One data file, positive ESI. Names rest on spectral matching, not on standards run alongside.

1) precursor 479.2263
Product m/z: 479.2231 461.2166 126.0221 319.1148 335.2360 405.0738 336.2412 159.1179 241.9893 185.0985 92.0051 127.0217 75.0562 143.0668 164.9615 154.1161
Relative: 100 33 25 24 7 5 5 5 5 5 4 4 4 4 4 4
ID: Unassigned. Observed at 4.1 min.

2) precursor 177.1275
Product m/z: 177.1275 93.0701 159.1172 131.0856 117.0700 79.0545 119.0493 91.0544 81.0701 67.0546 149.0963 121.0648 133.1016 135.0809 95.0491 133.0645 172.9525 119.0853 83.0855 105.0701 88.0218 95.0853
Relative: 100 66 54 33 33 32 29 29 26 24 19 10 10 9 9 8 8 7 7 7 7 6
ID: The ion is C12H17O+. Estimated probability 1.00. Observed at 4.1 min.

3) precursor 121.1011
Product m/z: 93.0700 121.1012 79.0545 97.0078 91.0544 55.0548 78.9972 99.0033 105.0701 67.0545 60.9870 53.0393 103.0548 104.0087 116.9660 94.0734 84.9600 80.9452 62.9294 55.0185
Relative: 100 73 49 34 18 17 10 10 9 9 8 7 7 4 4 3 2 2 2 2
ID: The ion is C9H13+. Estimated probability 1.00. Observed at 4.1 min.

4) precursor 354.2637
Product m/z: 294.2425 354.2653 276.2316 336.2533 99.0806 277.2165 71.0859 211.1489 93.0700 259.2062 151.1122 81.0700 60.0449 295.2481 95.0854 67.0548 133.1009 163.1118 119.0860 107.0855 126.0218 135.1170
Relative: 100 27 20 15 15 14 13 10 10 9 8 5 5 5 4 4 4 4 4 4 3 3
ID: The ion is C20H36NO4+. Estimated probability 1.00. Observed at 4.1 min.

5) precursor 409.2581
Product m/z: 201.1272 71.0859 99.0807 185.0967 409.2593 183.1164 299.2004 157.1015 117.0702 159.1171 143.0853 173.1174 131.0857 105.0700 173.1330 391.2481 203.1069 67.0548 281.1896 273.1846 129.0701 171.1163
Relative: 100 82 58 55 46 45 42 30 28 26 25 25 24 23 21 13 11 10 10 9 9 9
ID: Assigned ions: 201.1272 C14H17O+, 185.0967 C13H13O+, 99.0807 C6H11O+, 71.0859 C5H11+. The ion is C23H37O6+. Class: Fatty Acyls. Estimated probability 1.00. Observed at 4.2 min.

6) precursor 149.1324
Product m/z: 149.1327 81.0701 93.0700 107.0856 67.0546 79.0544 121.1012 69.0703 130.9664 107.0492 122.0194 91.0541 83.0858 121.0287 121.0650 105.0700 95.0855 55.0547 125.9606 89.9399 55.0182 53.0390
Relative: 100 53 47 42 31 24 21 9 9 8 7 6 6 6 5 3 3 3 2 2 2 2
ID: Main product ions: 107.0856 C8H11+, 93.0700 C7H9+, 81.0701 C6H9+. The ion is C11H17+. Estimated probability 1.00. Observed at 4.2 min.

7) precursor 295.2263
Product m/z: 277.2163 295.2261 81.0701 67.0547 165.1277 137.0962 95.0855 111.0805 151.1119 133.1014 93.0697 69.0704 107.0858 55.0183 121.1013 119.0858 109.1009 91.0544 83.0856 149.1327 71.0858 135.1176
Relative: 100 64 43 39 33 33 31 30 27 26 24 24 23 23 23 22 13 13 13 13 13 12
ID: The ion is C18H31O3+. Estimated probability 1.00. Observed at 4.2 min.

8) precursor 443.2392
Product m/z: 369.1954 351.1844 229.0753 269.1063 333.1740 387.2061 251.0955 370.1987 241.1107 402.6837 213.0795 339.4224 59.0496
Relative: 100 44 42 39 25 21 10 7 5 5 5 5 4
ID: No confident match or formula. Observed at 4.2 min.

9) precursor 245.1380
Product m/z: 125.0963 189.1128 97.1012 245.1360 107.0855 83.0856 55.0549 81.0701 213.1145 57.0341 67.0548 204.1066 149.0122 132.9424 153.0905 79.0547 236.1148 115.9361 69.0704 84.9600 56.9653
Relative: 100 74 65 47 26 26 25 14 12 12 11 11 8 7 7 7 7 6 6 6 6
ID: The ion is C12H21O5+. Estimated probability 1.00. Observed at 4.2 min.

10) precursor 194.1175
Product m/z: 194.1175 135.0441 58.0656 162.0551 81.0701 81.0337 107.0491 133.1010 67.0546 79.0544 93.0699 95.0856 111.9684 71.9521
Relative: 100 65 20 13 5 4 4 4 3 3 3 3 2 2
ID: The ion is C11H16NO2+. Estimated probability 1.00. Observed at 4.2 min.
Candidates for C11H16NO2 [M]+, with the chance of each: (4-carboxyphenyl)methyl-trimethylazanium, C[N+](C)(C)Cc1ccc(C(=O)O)cc1: 30%; something else: 70%

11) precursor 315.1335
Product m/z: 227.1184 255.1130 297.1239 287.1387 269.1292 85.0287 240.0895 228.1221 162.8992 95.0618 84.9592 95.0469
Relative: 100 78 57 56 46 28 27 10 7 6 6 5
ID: Likely formula C17H18N2O4 ([M+H]+, ion C17H19N2O4+). Estimated probability 0.98. Observed at 4.3 min.

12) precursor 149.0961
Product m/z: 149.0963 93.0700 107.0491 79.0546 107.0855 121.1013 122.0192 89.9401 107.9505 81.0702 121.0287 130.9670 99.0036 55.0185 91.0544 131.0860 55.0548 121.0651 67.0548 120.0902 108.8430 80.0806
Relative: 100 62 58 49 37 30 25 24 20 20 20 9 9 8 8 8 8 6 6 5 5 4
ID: Assigned ions: 107.0855 C8H11+, 107.0491 C7H7O+, 93.0700 C7H9+, 79.0546 C6H7+. The ion is C10H13O+. Estimated probability 1.00. Observed at 4.3 min.

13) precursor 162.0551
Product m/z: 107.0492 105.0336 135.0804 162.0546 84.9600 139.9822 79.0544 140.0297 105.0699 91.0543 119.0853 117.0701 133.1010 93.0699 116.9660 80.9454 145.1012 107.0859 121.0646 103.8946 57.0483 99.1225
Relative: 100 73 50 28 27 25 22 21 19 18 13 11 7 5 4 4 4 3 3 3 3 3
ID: The ion is C9H8NO2+. Estimated probability 0.94. Observed at 4.3 min.
Candidates for C9H9NO3 [M+H-H2O]+, with the chance of each: Hippuric acid, O=C(O)CNC(=O)c1ccccc1: 30%; something else: 70%

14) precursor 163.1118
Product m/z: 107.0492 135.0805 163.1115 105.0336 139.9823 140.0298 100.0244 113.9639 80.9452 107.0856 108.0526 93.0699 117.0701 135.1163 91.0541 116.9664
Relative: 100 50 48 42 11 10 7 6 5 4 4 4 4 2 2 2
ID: The ion is C11H15O+. May be an in-source fragment. Estimated probability 0.99. Observed at 4.3 min.

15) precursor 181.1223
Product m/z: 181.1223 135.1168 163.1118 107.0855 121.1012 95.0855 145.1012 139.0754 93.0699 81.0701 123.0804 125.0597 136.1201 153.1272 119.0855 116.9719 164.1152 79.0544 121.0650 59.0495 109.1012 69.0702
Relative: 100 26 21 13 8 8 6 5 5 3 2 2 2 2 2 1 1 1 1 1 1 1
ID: Fragment formulas: 163.1118 C11H15O+, 135.1168 C10H15+, 107.0855 C8H11+. Dihydroactinidiolide, C11H16O2, [M+H]+, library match (level 2). SMILES CC1(C)CCCC2(C)OC(=O)C=C12 Isomers are not excluded. Compound class: Organoheterocyclic compounds / Benzofurans. Observed at 4.4 min.

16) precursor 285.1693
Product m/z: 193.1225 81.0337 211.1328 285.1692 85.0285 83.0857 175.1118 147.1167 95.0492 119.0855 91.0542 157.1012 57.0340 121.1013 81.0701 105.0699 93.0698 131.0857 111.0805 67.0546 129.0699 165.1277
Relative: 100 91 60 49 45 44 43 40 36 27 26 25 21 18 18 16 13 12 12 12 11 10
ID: Main product ions: 211.1328 C12H19O3+, 193.1225 C12H17O2+, 85.0285 C4H5O2+, 81.0337 C5H5O+. The ion is C15H25O5+. Class: Fatty Acyls. Estimated probability 1.00. Observed at 4.4 min.

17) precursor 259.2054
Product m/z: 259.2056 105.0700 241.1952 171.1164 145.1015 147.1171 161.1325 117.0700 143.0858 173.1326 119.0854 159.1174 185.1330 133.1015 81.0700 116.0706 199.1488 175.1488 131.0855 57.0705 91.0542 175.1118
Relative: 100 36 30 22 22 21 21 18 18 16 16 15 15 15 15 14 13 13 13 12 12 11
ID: The ion is C18H27O+. Class: Fatty Acyls. Estimated probability 1.00. Observed at 4.4 min.

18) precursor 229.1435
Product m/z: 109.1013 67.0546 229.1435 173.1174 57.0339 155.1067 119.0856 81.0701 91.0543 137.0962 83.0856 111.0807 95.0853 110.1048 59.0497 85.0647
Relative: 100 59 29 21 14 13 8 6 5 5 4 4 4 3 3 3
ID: Fragments: 173.1174 C9H17O3+, 155.1067 C9H15O2+, 119.0856 C9H11+, 109.1013 C8H13+, 67.0546 C5H7+, 57.0339 C3H5O+. Likely formula C12H20O4 ([M+H]+, ion C12H21O4+). Estimated probability 0.96. Observed at 4.4 min.

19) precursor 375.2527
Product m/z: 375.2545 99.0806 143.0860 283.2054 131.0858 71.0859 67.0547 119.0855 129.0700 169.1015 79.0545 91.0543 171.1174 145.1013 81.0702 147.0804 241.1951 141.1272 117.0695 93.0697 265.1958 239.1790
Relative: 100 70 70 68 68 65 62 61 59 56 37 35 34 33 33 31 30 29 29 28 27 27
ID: Peaks explained: 283.2054 C20H27O+, 143.0860 C11H11+, 131.0858 C10H11+, 99.0806 C6H11O+. The ion is C23H35O4+. Estimated probability 1.00. Observed at 4.4 min.

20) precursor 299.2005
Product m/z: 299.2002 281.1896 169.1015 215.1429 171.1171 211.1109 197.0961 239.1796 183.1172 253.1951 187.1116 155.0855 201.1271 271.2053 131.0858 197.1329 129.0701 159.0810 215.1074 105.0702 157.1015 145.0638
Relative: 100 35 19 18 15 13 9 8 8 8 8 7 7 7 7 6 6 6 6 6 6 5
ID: Assigned ions: 281.1896 C20H25O+, 215.1429 C15H19O+, 211.1109 C15H15O+, 197.0961 C14H13O+, 171.1171 C13H15+, 169.1015 C13H13+. The ion is C20H27O2+. Estimated probability 1.00. Observed at 4.5 min.

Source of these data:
Sample origin: Mus musculus
Acquired on: Q Exactive
Preparation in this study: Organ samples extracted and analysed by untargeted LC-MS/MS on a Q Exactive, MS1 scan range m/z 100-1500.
Sex: female
Material: lung
Project: ABX 3D Mouse Plates 22-28
Tags: 3DMouse
